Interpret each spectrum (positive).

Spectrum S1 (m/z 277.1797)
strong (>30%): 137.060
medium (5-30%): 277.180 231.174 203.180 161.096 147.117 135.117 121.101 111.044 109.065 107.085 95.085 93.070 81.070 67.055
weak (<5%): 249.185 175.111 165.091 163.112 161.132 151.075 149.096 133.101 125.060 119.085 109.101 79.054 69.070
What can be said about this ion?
Assigned ions: 137.060 C8H9O2+, 135.117 C10H15+, 121.101 C9H13+, 111.044 C6H7O2+, 93.070 C7H9+, 81.070 C6H9+. The ion is C17H25O3+. Estimated probability 1.00. Eluted at 7.5 min.

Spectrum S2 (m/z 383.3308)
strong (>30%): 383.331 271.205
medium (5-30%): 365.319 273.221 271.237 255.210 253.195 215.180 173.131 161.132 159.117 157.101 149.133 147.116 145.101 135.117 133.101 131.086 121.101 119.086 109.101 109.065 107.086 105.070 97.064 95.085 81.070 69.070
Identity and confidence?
Peaks explained: 365.319 C27H41+, 271.205 C19H27O+, 147.116 C11H15+, 109.101 C8H13+, 95.085 C7H11+, 69.070 C5H9+. The ion is C27H43O+. Estimated probability 0.99. Eluted at 7.7 min.

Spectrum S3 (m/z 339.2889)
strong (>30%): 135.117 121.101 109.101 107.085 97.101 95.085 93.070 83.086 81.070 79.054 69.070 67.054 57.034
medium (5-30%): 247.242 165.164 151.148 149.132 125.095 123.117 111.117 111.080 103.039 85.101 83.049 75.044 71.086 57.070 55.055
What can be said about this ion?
Peaks explained: 135.117 C10H15+, 121.101 C9H13+, 95.085 C7H11+, 83.086 C6H11+, 81.070 C6H9+, 67.054 C5H7+. C21H39O3+; most likely C21H40O4 as [M+H-H2O]+. No structure assigned. Estimated probability 0.97. Eluted at 7.5 min.

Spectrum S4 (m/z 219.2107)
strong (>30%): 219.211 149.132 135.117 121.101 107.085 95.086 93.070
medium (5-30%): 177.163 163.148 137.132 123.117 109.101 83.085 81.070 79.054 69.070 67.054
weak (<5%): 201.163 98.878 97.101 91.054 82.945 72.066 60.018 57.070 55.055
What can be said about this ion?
Main product ions: 135.117 C10H15+, 121.101 C9H13+, 107.085 C8H11+. The ion is C16H27+. Estimated probability 1.00. Eluted at 7.7 min.

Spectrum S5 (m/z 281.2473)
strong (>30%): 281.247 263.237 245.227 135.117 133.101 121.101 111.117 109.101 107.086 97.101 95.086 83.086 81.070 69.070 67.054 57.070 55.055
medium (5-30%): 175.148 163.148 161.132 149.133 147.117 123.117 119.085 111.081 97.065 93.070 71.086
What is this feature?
Fragment formulas: 95.086 C7H11+, 69.070 C5H9+. The ion is C18H33O2+. Estimated probability 1.00. Eluted at 7.8 min.

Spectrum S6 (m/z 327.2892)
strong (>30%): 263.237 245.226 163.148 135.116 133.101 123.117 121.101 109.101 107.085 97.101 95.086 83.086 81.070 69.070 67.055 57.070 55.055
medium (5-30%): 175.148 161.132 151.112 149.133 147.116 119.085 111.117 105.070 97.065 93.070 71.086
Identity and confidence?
Assigned ions: 263.237 C18H31O+, 109.101 C8H13+, 97.101 C7H13+, 95.086 C7H11+, 83.086 C6H11+, 81.070 C6H9+. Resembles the [M+H]+ spectrum of FA 18:2 ethyl ester (m/z 309.2788); the precursor differs by +H2O. 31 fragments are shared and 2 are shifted. That gives C20H39O3+. Reads as water added: a hydrated form, or a less dehydrated ion of the same compound. The formula is firmer than the structure. Eluted at 7.8 min.

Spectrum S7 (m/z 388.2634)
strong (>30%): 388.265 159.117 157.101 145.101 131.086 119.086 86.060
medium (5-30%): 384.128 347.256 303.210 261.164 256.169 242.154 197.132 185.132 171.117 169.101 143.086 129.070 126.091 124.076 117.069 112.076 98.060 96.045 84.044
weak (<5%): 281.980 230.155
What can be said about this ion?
The ion is C27H34NO+. Estimated probability 0.96. Eluted at 7.5 min.

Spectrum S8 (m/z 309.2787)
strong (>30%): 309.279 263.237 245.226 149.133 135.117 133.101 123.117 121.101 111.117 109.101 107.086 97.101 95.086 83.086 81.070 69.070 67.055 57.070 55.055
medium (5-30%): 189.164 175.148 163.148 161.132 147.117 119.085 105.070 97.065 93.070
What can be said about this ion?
Main product ions: 95.086 C7H11+, 69.070 C5H9+. C20H37O2+; most likely C20H36O2 as [M+H]+. No structure assigned. Estimated probability 0.70. Eluted at 7.8 min.

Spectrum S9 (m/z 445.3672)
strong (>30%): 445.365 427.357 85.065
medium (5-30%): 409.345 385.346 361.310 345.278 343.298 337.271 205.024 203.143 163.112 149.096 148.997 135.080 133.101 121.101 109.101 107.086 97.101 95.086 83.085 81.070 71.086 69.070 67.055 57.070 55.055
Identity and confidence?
The ion is C29H49O3+. Estimated probability 0.98. Eluted at 7.7 min.

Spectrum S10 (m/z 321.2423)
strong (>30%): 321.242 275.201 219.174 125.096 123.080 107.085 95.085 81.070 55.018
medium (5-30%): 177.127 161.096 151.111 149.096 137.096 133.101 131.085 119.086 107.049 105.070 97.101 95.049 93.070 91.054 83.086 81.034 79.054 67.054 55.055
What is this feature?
Fragment formulas: 275.201 C18H27O2+, 125.096 C8H13O+. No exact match. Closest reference: FA 18:2;O3 ([M+H-2H2O]+ 293.2111), shifted by +28.0313 (+C2H4). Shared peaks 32, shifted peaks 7. Ion formula C20H33O3+. Suggests C2H4 more (chain two carbons longer, or two methyls). The scaffold is a hypothesis. Eluted at 7.5 min.

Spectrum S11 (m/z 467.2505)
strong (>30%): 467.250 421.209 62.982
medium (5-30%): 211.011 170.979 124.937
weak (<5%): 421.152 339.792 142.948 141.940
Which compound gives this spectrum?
No annotation. Eluted at 7.6 min.

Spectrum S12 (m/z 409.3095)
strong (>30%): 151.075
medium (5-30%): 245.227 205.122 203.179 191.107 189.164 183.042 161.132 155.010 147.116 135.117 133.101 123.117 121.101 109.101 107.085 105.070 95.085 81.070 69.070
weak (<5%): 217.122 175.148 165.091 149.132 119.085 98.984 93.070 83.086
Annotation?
Fragments: 205.122 C13H17O2+, 191.107 C12H15O2+, 151.075 C9H11O2+, 109.101 C8H13+. The ion is C28H41O2+. Estimated probability 0.99. Eluted at 7.7 min.
Candidates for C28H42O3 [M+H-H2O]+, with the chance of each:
13'-Hydroxy-gamma-tocotrienol, CC(=CCCC(C)=CCCC(C)=CCCC1(C)CCc2cc(O)c(C)c(C)c2O1)CO 0.12
not listed 0.88

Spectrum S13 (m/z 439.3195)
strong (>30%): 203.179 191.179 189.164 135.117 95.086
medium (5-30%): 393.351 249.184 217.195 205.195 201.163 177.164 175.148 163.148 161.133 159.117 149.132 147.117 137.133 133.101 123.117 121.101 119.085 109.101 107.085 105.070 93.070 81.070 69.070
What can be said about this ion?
Assigned ions: 203.179 C15H23+, 191.179 C14H23+, 189.164 C14H21+, 135.117 C10H15+, 109.101 C8H13+, 95.086 C7H11+. The ion is C29H43O3+. Estimated probability 0.99. Eluted at 7.8 min.

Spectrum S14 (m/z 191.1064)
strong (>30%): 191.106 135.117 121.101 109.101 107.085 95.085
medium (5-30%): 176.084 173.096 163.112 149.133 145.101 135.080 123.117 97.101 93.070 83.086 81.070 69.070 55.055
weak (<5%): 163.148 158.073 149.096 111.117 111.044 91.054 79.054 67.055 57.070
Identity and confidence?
Fragment formulas: 135.117 C10H15+, 121.101 C9H13+, 109.101 C8H13+, 107.085 C8H11+, 95.085 C7H11+, 69.070 C5H9+. The ion is C12H15O2+. Estimated probability 1.00. Co-elutes with S12, which gives this ion as a fragment: possibly formed in the source. Eluted at 7.7 min.

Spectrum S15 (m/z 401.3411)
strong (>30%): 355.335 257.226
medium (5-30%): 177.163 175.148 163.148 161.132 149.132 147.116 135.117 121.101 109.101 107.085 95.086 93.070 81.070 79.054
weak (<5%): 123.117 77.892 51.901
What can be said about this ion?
Fragment formulas: 355.335 C26H43+, 257.226 C19H29+, 135.117 C10H15+, 109.101 C8H13+, 95.086 C7H11+, 81.070 C6H9+. The ion is C27H45O2+. Estimated probability 0.99. Eluted at 7.7 min.

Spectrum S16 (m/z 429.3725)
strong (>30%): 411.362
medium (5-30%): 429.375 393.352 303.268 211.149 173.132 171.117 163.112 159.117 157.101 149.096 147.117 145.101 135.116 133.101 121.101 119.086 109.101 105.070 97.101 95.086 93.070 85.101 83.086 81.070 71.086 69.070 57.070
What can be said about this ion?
Assigned ions: 411.362 C29H47O+, 133.101 C10H13+. C29H49O2+; most likely C29H48O2 as [M+H]+. No structure assigned. Estimated probability 0.75. Eluted at 7.5 min.
Candidates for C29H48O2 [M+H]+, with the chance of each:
6alpha-hydroxystigmast-4-en-3-one, CCC(CCC(C)C1CCC2C3CC(O)C4=CC(=O)CCC4(C)C3CCC12C)C(C)C 0.09
CCC(CCC(C)C1CCC2C3C(=O)C=C4CC(O)CCC4(C)C3CCC12C)C(C)C 0.08
not listed 0.83

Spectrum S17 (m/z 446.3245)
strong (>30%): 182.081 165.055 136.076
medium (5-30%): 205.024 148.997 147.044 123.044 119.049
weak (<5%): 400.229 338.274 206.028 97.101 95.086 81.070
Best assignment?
Assigned ions: 182.081 C9H12NO3+, 136.076 C8H10NO+. The ion is C27H44NO4+. Estimated probability 1.00. Eluted at 7.6 min.

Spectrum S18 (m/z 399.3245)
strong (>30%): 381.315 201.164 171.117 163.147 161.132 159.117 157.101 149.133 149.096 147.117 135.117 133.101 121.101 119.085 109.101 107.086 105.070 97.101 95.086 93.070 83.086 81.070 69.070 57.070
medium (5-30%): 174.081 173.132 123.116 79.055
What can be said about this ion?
Fragments: 161.132 C12H17+, 95.086 C7H11+, 69.070 C5H9+. The ion is C27H43O2+. Estimated probability 0.98. Eluted at 7.7 min.

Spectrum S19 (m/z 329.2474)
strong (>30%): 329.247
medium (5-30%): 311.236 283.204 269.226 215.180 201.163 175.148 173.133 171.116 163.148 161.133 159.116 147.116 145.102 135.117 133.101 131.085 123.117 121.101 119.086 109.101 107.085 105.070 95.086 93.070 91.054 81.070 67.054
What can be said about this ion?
Fragments: 133.101 C10H13+, 81.070 C6H9+. The ion is C22H33O2+. Likely class: Fatty Acyls. Estimated probability 1.00. Eluted at 7.8 min.

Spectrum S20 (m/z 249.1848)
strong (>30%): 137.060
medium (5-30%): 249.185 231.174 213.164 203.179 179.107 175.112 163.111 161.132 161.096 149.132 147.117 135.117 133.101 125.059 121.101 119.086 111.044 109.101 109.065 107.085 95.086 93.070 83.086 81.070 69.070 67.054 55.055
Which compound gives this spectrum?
Assigned ions: 203.179 C15H23+, 137.060 C8H9O2+. The ion is C16H25O2+. Estimated probability 0.99. Eluted at 7.5 min.

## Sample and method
Source given for the study: environmental samples
MS platform: Q Exactive
Preparation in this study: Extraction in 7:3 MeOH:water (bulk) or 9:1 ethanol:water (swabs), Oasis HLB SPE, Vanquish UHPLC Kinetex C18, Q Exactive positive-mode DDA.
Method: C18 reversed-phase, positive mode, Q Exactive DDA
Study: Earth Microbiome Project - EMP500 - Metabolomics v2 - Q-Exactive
